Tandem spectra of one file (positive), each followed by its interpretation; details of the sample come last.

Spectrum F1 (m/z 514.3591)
very strong (> 50 %) at m/z 131.070 [C6H11O3+].
strong (20–50 %) at m/z 59.050 [C3H7O+].
medium (5–20 %) at m/z 103.076 [C5H11O2+] 117.091 [C6H13O2+] 189.112 [C9H17O4+].
weak (≤ 5 %) at m/z 175.133 391.299 409.309.
Assignment: Ion C24H52NO10+, likely [M+NH4]+ of C24H48O10; structure open. It comes off at 6.7 min.
Ranked candidates for C24H48O10 [M+NH4]+: CC(O)COC(C)COC(C)COC(C)COC(C)COC(C)COC(C)COC(C)C(=O)O (in silico) (16%); CC(O)COC(C)COC(C)COC(C)C(=O)OC(C)COC(C)COC(C)COC(C)CO (8%); CC(O)COC(C)COC(C)COC(C)COC(C)COC(C)COC(C)COCCC(=O)O (4%); something else (72%)

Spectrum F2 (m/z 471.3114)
very strong (> 50 %) at m/z 355.263 [C24H35O2+] 453.299 [C29H41O4+].
strong (20–50 %) at m/z 137.133 [C10H17+] 149.132 [C11H17+] 407.295 [C28H39O2+] 411.289 [C27H39O3+] 425.305 [C28H41O3+] 435.289 [C29H39O3+] 471.310 [C29H43O5+ (precursor)].
medium (5–20 %) at m/z 95.086 [C7H11+] 107.086 [C8H11+] 109.101 [C8H13+] 121.102 [C9H13+] 123.117 [C9H15+] 135.117 [C10H15+] 145.101 [C11H13+] 147.117 [C11H15+] 151.148 [C11H19+] 153.091 [C9H13O2+] 161.132 [C12H17+] 163.148 [C12H19+] 167.107 [C10H15O2+] 173.132 [C13H17+] 177.164 [C13H21+] 179.143 [C12H19O+] 185.132 [C14H17+] 187.148 [C14H19+] 205.159 [C14H21O+] 217.123 [C14H17O2+] 223.170 [C14H23O2+] 231.138 [C15H19O2+] 273.149 [C17H21O3+] 389.285 [C28H37O+] 393.279 [C27H37O2+] 409.273 417.279 [C29H37O2+].
Assignment: Composition C29H43O5+; not identified further. It comes off at 6.6 min.

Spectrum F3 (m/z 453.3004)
very strong (> 50 %) at m/z 453.300 [C29H41O4+ (precursor)].
medium (5–20 %) at m/z 59.050 [C3H7O+] 267.174 [C19H23O+] 395.258 [C26H35O3+] 435.289 [C29H39O3+].
weak (≤ 5 %) at m/z 95.086 [C7H11+] 99.044 [C5H7O2+] 107.086 [C8H11+] 109.102 [C8H13+] 121.101 [C9H13+] 123.080 [C8H11O+] 161.096 [C11H13O+] 173.132 [C13H17+] 175.112 [C12H15O+] 177.128 [C12H17O+] 181.122 [C11H17O2+] 187.112 [C13H15O+] 189.127 [C13H17O+] 199.112 [C14H15O+] 201.128 [C14H17O+] 203.143 [C14H19O+] 213.127 [C15H17O+] 215.143 [C15H19O+] 227.144 [C16H19O+] 241.159 [C17H21O+] 253.159 [C18H21O+] 255.174 [C18H23O+] 281.190 [C20H25O+] 293.190 [C21H25O+] 337.251 359.237 [C26H31O+] 365.212 [C24H29O3+] 377.248 [C26H33O2+] 379.227 [C25H31O3+] 417.279 [C29H37O2+] 425.304 [C28H41O3+].
Assignment: Composition C29H41O4+; not identified further. It comes off at 6.7 min.

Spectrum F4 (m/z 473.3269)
very strong (> 50 %) at m/z 185.133 [C14H17+] 187.148 [C14H19+] 391.299 [C28H39O+] 409.311 [C28H41O2+] 455.316 [C29H43O4+].
strong (20–50 %) at m/z 133.101 [C10H13+] 173.132 [C13H17+] 175.148 [C13H19+] 201.163 [C15H21+] 205.159 [C14H21O+] 373.288 [C28H37+] 419.295 [C29H39O2+] 427.322 [C28H43O3+] 437.305 [C29H41O3+].
medium (5–20 %) at m/z 95.086 [C7H11+] 119.086 [C9H11+] 121.101 [C9H13+] 135.117 [C10H15+] 147.117 [C11H15+] 153.092 [C9H13O2+] 161.133 [C12H17+] 163.148 [C12H19+] 167.107 [C10H15O2+] 171.117 [C13H15+] 177.164 [C13H21+] 183.117 [C14H15+] 199.148 [C15H19+] 203.144 [C14H19O+] 217.158 [C15H21O+] 219.175 [C15H23O+] 221.154 [C14H21O2+] 233.154 [C15H21O2+] 235.170 [C15H23O2+] 395.295 [C27H39O2+] 413.306 [C27H41O3+] 473.328 [C29H45O5+ (precursor)].
Assignment: Composition C29H45O5+; not identified further. Likely class: Prenol lipids. It comes off at 6.7 min.

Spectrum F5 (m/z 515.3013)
very strong (> 50 %) at m/z 497.290 [C30H41O6+] 515.301 [C30H43O7+ (precursor)].
strong (20–50 %) at m/z 59.050 [C3H7O+] 131.070 [C6H11O3+] 469.294 [C29H41O5+].
medium (5–20 %) at m/z 132.074 451.285 [C29H39O4+] 455.280 [C28H39O5+].
weak (≤ 5 %) at m/z 60.053 103.076 [C5H11O2+] 117.091 [C6H13O2+] 118.094 173.134 187.148 261.149 305.224 409.274 [C27H37O3+] 413.273 423.287 427.289 431.965 433.275 473.291 [C28H41O6+] 479.283.
Assignment: Composition C30H43O7+; not identified further. It comes off at 6.7 min.

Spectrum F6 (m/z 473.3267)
very strong (> 50 %) at m/z 185.133 [C14H17+] 187.148 [C14H19+] 391.300 [C28H39O+] 409.311 [C28H41O2+] 437.305 [C29H41O3+] 455.318.
strong (20–50 %) at m/z 163.148 [C12H19+] 173.133 [C13H17+] 201.163 [C15H21+] 203.143 [C14H19O+] 205.158 [C14H21O+] 219.174 [C15H23O+] 373.289 [C28H37+] 427.321 [C28H43O3+] 473.329 [C29H45O5+ (precursor)].
medium (5–20 %) at m/z 95.086 [C7H11+] 109.102 [C8H13+] 121.101 [C9H13+] 133.101 [C10H13+] 145.101 [C11H13+] 147.117 [C11H15+] 153.091 [C9H13O2+] 161.132 [C12H17+] 167.106 [C10H15O2+] 171.117 [C13H15+] 175.148 [C13H19+] 177.164 [C13H21+] 183.116 [C14H15+] 189.164 [C14H21+] 199.148 [C15H19+] 213.164 [C16H21+] 217.158 [C15H21O+] 221.154 [C14H21O2+] 223.170 [C14H23O2+] 233.153 [C15H21O2+] 419.293.
Assignment: Composition C29H45O5+; not identified further. It comes off at 6.7 min.

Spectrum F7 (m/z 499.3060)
very strong (> 50 %) at m/z 435.289 [C29H39O3+] 453.300 [C29H41O4+] 481.295 [C30H41O5+].
strong (20–50 %) at m/z 499.306 [C30H43O6+ (precursor)].
medium (5–20 %) at m/z 231.138 [C15H19O2+] 271.169 [C18H23O2+] 417.279 [C29H37O2+] 419.295 [C29H39O2+] 463.284 [C30H39O4+] 471.311 [C29H43O5+].
weak (≤ 5 %) at m/z 187.146 203.141 205.159 [C14H21O+] 233.155 249.146 353.212 367.227 371.223 [C23H31O4+] 445.275.
Assignment: Composition C30H43O6+; not identified further. It comes off at 6.6 min.

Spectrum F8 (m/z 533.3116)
very strong (> 50 %) at m/z 515.300 [C30H43O7+].
strong (20–50 %) at m/z 497.290 [C30H41O6+].
medium (5–20 %) at m/z 451.286 [C29H39O4+] 469.295 [C29H41O5+].
weak (≤ 5 %) at m/z 473.288 533.313 [C30H45O8+ (precursor)].
Assignment: Ion C30H45O8+, likely [M+H]+ of C30H44O8; structure open. It comes off at 6.7 min.

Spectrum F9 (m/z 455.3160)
very strong (> 50 %) at m/z 187.148 [C14H19+].
strong (20–50 %) at m/z 201.164 [C15H21+] 409.310 [C28H41O2+] 455.316 [C29H43O4+ (precursor)].
medium (5–20 %) at m/z 119.086 [C9H11+] 121.101 [C9H13+] 133.101 [C10H13+] 145.101 [C11H13+] 147.117 [C11H15+] 161.132 [C12H17+] 173.132 [C13H17+] 175.148 [C13H19+] 181.123 [C11H17O2+] 185.133 [C14H17+] 189.164 [C14H21+] 199.148 [C15H19+] 205.159 [C14H21O+] 213.164 [C16H21+] 235.169 391.300 [C28H39O+] 395.294 [C27H39O2+] 419.295 [C29H39O2+] 437.305 [C29H41O3+].
weak (≤ 5 %) at m/z 95.086 [C7H11+] 149.133 153.091 159.117 179.107 [C11H15O2+] 191.143 [C13H19O+] 203.143 [C14H19O+] 217.159 219.174 221.154 227.180 [C17H23+] 229.195 247.170.
Assignment: Composition C29H43O4+; not identified further. It comes off at 6.8 min.

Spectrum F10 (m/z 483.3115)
very strong (> 50 %) at m/z 59.050 [C3H7O+] 437.305 [C29H41O3+] 455.315 [C29H43O4+].
strong (20–50 %) at m/z 117.091 [C6H13O2+].
medium (5–20 %) at m/z 57.034 [C3H5O+] 175.133 [C9H19O3+] 394.252 412.260 [C26H36O4+•] 419.293 465.297 483.316 [C30H43O5+ (precursor)].
weak (≤ 5 %) at m/z 68.085 83.050 95.086 97.102 101.097 102.856 159.117 161.134 173.133 185.133 195.139 [C12H19O2+] 204.111 205.125 235.169 247.170 351.326.
Assignment: Composition C30H43O5+; not identified further. It comes off at 6.6 min.

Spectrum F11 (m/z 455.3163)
very strong (> 50 %) at m/z 187.148 [C14H19+] 455.315 [C29H43O4+ (precursor)].
strong (20–50 %) at m/z 201.164 [C15H21+] 391.299 [C28H39O+] 409.310 437.305 [C29H41O3+].
medium (5–20 %) at m/z 81.071 [C6H9+] 95.086 [C7H11+] 107.086 [C8H11+] 109.101 [C8H13+] 119.086 [C9H11+] 121.101 [C9H13+] 133.102 [C10H13+] 145.101 [C11H13+] 147.117 [C11H15+] 149.132 [C11H17+] 159.117 [C12H15+] 161.132 [C12H17+] 163.148 [C12H19+] 173.132 [C13H17+] 175.148 [C13H19+] 177.164 [C13H21+] 181.122 185.132 [C14H17+] 189.164 [C14H21+] 191.143 199.149 [C15H19+] 203.144 [C14H19O+] 205.159 [C14H21O+] 213.164 [C16H21+] 215.180 [C16H23+] 217.158 [C15H21O+] 221.154 373.290 [C28H37+] 395.295 419.295 [C29H39O2+].
Assignment: Level 3: related to the [M+H]+ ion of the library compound, C=C(C)C1CCC2(C(=O)O)CCC3(C)C(CCC4C5(C)CCC(=O)C(C)(C)C5C(O)CC43C)C12, with -CH4 (-16.0313 Da). That gives C29H42O4 ([M+H]+). Treat the relationship as a lead only. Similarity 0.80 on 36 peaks. May be an in-source fragment of F6. It comes off at 6.7 min.

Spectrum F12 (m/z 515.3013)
very strong (> 50 %) at m/z 497.290 [C30H41O6+] 515.301 [C30H43O7+ (precursor)].
medium (5–20 %) at m/z 59.050 [C3H7O+] 131.070 [C6H11O3+] 451.285 [C29H39O4+] 469.295 [C29H41O5+].
weak (≤ 5 %) at m/z 103.076 132.074 177.128 183.118 187.148 221.154 261.149 370.252 385.242 405.279 409.273 415.264 423.290 427.285 433.274 [C29H37O3+] 437.269 455.283 461.270 473.289 479.280 [C30H39O5+].
Assignment: Composition C30H43O7+; not identified further. It comes off at 6.7 min.

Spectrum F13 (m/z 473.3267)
very strong (> 50 %) at m/z 187.148 [C14H19+] 391.299 [C28H39O+] 409.310 [C28H41O2+] 455.316 [C29H43O4+].
strong (20–50 %) at m/z 185.132 [C14H17+] 201.164 [C15H21+] 205.159 [C14H21O+] 427.321 [C28H43O3+] 437.305 [C29H41O3+].
medium (5–20 %) at m/z 119.085 [C9H11+] 133.101 [C10H13+] 147.117 [C11H15+] 153.091 [C9H13O2+] 161.133 [C12H17+] 163.148 [C12H19+] 167.107 [C10H15O2+] 173.133 [C13H17+] 175.148 [C13H19+] 181.122 [C11H17O2+] 183.117 [C14H15+] 189.164 [C14H21+] 199.148 [C15H19+] 203.143 [C14H19O+] 209.153 [C13H21O2+] 213.163 [C16H21+] 217.159 [C15H21O+] 219.174 [C15H23O+] 221.154 [C14H21O2+] 223.170 [C14H23O2+] 233.152 235.169 [C15H23O2+] 373.289 [C28H37+] 395.295 [C27H39O2+] 413.305 [C27H41O3+] 419.294 [C29H39O2+] 473.328 [C29H45O5+ (precursor)].
Assignment: Composition C29H45O5+; not identified further. It comes off at 6.8 min.

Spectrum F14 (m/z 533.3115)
very strong (> 50 %) at m/z 497.290 [C30H41O6+] 515.300 [C30H43O7+].
medium (5–20 %) at m/z 451.284 [C29H39O4+] 469.295 [C29H41O5+].
weak (≤ 5 %) at m/z 533.315 [C30H45O8+ (precursor)].
Assignment: Composition C30H45O8+; not identified further. It comes off at 6.7 min.

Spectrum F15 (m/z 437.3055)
very strong (> 50 %) at m/z 187.148 [C14H19+] 437.305 [C29H41O3+ (precursor)].
strong (20–50 %) at m/z 201.163 [C15H21+].
medium (5–20 %) at m/z 95.086 [C7H11+] 119.086 [C9H11+] 121.101 [C9H13+] 145.101 [C11H13+] 159.117 [C12H15+] 163.148 [C12H19+] 173.133 [C13H17+] 175.148 [C13H19+] 185.133 [C14H17+] 263.164 [C16H23O3+] 391.299 [C28H39O+] 394.250 409.310 [C28H41O2+] 419.293.
weak (≤ 5 %) at m/z 61.037 81.071 101.060 116.029 135.117 147.117 [C11H15+] 149.133 161.133 [C12H17+] 175.924 181.122 183.117 [C14H15+] 199.148 211.149 213.164 215.143 217.159 223.151 234.840 245.153.
Assignment: Composition C29H41O3+; not identified further. It comes off at 6.8 min.

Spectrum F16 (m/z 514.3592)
very strong (> 50 %) at m/z 131.070 [C6H11O3+].
strong (20–50 %) at m/z 59.050 [C3H7O+].
medium (5–20 %) at m/z 103.076 [C5H11O2+] 117.091 [C6H13O2+] 189.112 [C9H17O4+] 409.310.
weak (≤ 5 %) at m/z 115.076 175.133 187.148 391.301 427.320 455.314.
Assignment: Ion C24H52NO10+, likely [M+NH4]+ of C24H48O10; structure open. It comes off at 6.8 min.
Ranked candidates for C24H48O10 [M+NH4]+: CC(O)COC(C)COC(C)COC(C)COC(C)COC(C)COC(C)COC(C)C(=O)O (in silico) (16%); CC(O)COC(C)COC(C)COC(C)C(=O)OC(C)COC(C)COC(C)COC(C)CO (8%); CC(O)COC(C)COC(C)COC(C)COC(C)COC(C)COC(C)COCCC(=O)O (4%); something else (72%)

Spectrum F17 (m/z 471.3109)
very strong (> 50 %) at m/z 453.299 [C29H41O4+] 471.310 [C29H43O5+ (precursor)].
strong (20–50 %) at m/z 435.288.
medium (5–20 %) at m/z 99.045 [C5H7O2+] 377.246 393.279 [C27H37O2+] 395.257.
weak (≤ 5 %) at m/z 82.890 109.101 [C8H13+] 123.117 [C9H15+] 127.075 [C7H11O2+] 133.102 137.132 145.101 [C11H13+] 149.132 [C11H17+] 175.112 175.148 177.127 [C12H17O+] 199.150 201.127 203.143 [C14H19O+] 205.158 [C14H21O+] 217.159 [C15H21O+] 223.165 227.144 [C16H19O+] 231.137 300.772 336.670 336.705 337.253 [C24H33O+] 355.261 407.296 [C28H39O2+] 411.246 413.269 [C26H37O4+] 417.274 424.956.
Assignment: Composition C29H43O5+; not identified further. It comes off at 6.7 min.

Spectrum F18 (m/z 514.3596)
very strong (> 50 %) at m/z 131.070 [C6H11O3+].
strong (20–50 %) at m/z 59.050 [C3H7O+].
medium (5–20 %) at m/z 103.076 [C5H11O2+] 117.091 [C6H13O2+] 189.113 [C9H17O4+] 391.299 409.310 455.315.
weak (≤ 5 %) at m/z 175.133 185.132 [C14H17+] 187.148 [C14H19+] 205.159 247.153 373.288 427.321 437.305 473.327.
Assignment: Ion C24H52NO10+, likely [M+NH4]+ of C24H48O10; structure open. It comes off at 6.7 min.
Ranked candidates for C24H48O10 [M+NH4]+: CC(O)COC(C)COC(C)COC(C)COC(C)COC(C)COC(C)COC(C)C(=O)O (in silico) (16%); CC(O)COC(C)COC(C)COC(C)C(=O)OC(C)COC(C)COC(C)COC(C)CO (8%); CC(O)COC(C)COC(C)COC(C)COC(C)COC(C)COC(C)COCCC(=O)O (4%); something else (72%)

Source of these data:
Source: Theobroma cacao
Acquired on: Orbitrap Fusion
Setting: botanical garden, adult live plants
Material: leaf
Dataset: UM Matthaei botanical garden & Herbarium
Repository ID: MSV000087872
